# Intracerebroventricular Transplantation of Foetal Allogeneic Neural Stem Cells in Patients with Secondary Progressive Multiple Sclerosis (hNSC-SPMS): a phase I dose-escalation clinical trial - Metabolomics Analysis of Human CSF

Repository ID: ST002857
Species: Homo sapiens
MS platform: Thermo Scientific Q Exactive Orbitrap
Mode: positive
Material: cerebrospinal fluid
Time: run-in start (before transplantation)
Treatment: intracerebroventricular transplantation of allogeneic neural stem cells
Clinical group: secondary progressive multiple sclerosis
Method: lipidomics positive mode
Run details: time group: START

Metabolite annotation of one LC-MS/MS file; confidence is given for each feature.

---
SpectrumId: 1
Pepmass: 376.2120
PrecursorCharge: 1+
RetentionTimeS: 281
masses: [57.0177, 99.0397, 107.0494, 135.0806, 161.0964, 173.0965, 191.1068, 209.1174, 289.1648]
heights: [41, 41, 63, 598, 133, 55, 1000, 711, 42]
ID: Neutral formula C21H26O5 ([M+NH4]+); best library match Bisphenol A (2,3-dihydroxypropyl) glycidyl ether, SMILES C(Oc1ccc(C(C)(C)c2ccc(OCC(O)CO)cc2)cc1)C1CO1.
Peaks: 135.0806: C9H11O+; 161.0964: C11H13O+; 173.0965: C12H13O+; 191.1068: C12H15O2+ (piece *C(C)(C)c1ccc(OCC2CO2)cc1); 209.1174: C12H17O3+ (piece *C(C)(C)c1ccc(OCC(O)CO)cc1)

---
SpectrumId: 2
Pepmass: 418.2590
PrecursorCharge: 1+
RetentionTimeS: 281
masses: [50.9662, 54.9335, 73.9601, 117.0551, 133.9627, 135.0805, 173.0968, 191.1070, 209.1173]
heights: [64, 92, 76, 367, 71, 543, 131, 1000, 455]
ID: Likely formula C24H32O5 ([M+NH4]+, ion C24H36NO5+). Likely class: Benzene and substituted derivatives.
Peaks: 117.0551: C5H9O3+; 135.0805: C9H11O+; 173.0968: C12H13O+; 191.1070: C12H15O2+; 209.1173: C12H17O3+
Possible structures for C24H32O5 [M+NH4]+ (probability): CCCOCC(O)COc1ccc(C(C)(C)c2ccc(OCC3CO3)cc2)cc1: 0.27; CC(C)OCC(O)COc1ccc(C(C)(C)c2ccc(OCC3CO3)cc2)cc1 (in silico): 0.16; none of these: 0.57

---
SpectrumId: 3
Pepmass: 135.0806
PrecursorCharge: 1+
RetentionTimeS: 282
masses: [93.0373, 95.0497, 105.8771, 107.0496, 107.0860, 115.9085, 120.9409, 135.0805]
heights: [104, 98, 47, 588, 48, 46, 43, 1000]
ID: Ion formula C9H11O+; adduct and structure open. Likely class: Phenol ethers.
Peaks: 95.0497: C6H7O+ loss of C3H4; 107.0496: C7H7O+ loss of C2H4; 107.0860: C8H11+ loss of CO; 135.0805: C9H11O+ precursor

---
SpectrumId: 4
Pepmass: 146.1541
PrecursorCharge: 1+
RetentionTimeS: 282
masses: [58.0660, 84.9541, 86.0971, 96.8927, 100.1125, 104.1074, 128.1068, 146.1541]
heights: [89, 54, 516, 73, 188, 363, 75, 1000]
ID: Likely formula C8H19NO ([M+H]+, ion C8H20NO+).
Peaks: 58.0660: C3H8N+ loss of C5H12O; 86.0971: C5H12N+ loss of C3H8O; 100.1125: C6H14N+ loss of C2H6O; 104.1074: C5H14NO+ loss of C3H6; 146.1541: C8H20NO+ precursor
Possible structures for C8H19NO [M+H]+ (probability): N-ethyl-N-propylpropan-1-amine oxide, CCC[N+]([O-])(CC)CCC: 0.31; CCCC[N+](C)([O-])CCC (in silico): 0.06; none of these: 0.63

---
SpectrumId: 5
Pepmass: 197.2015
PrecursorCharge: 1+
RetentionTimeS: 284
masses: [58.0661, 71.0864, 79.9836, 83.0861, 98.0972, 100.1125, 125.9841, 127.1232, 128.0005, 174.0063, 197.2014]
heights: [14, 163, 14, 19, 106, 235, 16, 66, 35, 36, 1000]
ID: Ion formula C12H25N2+; adduct and structure open.
Peaks: 58.0661: C3H8N+; 71.0864: C5H11+; 83.0861: C6H11+; 98.0972: C6H12N+ loss of C6H13N; 100.1125: C6H14N+ loss of C6H11N; 127.1232: C7H15N2+ loss of C5H10; 197.2014: C12H25N2+ precursor

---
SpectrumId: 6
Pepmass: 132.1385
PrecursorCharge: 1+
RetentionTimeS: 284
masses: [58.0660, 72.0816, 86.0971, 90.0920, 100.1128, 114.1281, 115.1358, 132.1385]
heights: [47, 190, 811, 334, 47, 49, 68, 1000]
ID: Ion formula C7H18NO+; adduct and structure open. Likely class: Organonitrogen compounds.
Peaks: 58.0660: C3H8N+ loss of C4H10O; 72.0816: C4H10N+ loss of C3H8O; 86.0971: C5H12N+ loss of C2H6O; 90.0920: C4H12NO+ loss of C3H6; 100.1128: C6H14N+ loss of CH4O; 114.1281: C7H16N+ loss of H2O; 132.1385: C7H18NO+ precursor

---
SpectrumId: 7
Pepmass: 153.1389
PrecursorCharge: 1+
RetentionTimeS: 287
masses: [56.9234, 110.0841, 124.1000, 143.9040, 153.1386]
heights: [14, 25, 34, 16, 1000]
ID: Ion formula C9H17N2+; adduct and structure open.

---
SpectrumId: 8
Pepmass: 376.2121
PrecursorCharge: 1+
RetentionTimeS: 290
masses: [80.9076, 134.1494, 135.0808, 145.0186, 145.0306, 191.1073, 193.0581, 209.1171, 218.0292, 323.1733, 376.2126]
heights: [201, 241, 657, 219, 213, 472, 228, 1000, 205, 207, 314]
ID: Ion formula C21H30NO5+; adduct and structure open. Likely class: Benzene and substituted derivatives.
Peaks: 135.0808: C9H11O+; 191.1073: C12H15O2+; 209.1171: C12H17O3+; 323.1733: C17H25NO5+•; 376.2126: C21H30NO5+ precursor
Possible structures (probability): Bisphenol A (2,3-dihydroxypropyl) glycidyl ether, CC(C)(c1ccc(OCC(O)CO)cc1)c1ccc(OCC2CO2)cc1 as [M+NH4]+: 0.30; CC(C)(c1ccc(OCC(O)CN)cc1)c1ccc(OCC(O)CO)cc1 as [M+H]+: 0.04; COC(O)COc1ccc(C(C)(C)c2ccc(OCC3CO3)cc2)cc1 as [M+NH4]+: 0.04; none of these: 0.62

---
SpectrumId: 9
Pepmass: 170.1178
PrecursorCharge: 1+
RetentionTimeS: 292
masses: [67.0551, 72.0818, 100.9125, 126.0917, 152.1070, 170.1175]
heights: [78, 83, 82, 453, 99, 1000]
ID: Ion formula C9H16NO2+; adduct and structure open.
Peaks: 67.0551: C5H7+; 72.0818: C4H10N+ loss of C5H6O2; 126.0917: C7H12NO+ loss of C2H4O; 152.1070: C9H14NO+ loss of H2O; 170.1175: C9H16NO2+ precursor

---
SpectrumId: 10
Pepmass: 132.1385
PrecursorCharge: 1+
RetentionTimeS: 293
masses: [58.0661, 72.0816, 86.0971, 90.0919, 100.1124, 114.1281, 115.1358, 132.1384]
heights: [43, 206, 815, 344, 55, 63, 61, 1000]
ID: Ion formula C7H18NO+; adduct and structure open.
Peaks: 58.0661: C3H8N+ loss of C4H10O; 72.0816: C4H10N+ loss of C3H8O; 86.0971: C5H12N+ loss of C2H6O; 90.0919: C4H12NO+ loss of C3H6; 100.1124: C6H14N+ loss of CH4O; 114.1281: C7H16N+ loss of H2O; 132.1384: C7H18NO+ precursor

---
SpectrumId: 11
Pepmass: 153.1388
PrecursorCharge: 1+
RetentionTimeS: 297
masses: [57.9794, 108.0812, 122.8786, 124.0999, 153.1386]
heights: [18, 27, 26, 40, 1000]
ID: Ion formula C9H17N2+; adduct and structure open.
Peaks: 108.0812: C7H10N+ loss of C2H7N; 153.1386: C9H17N2+ precursor
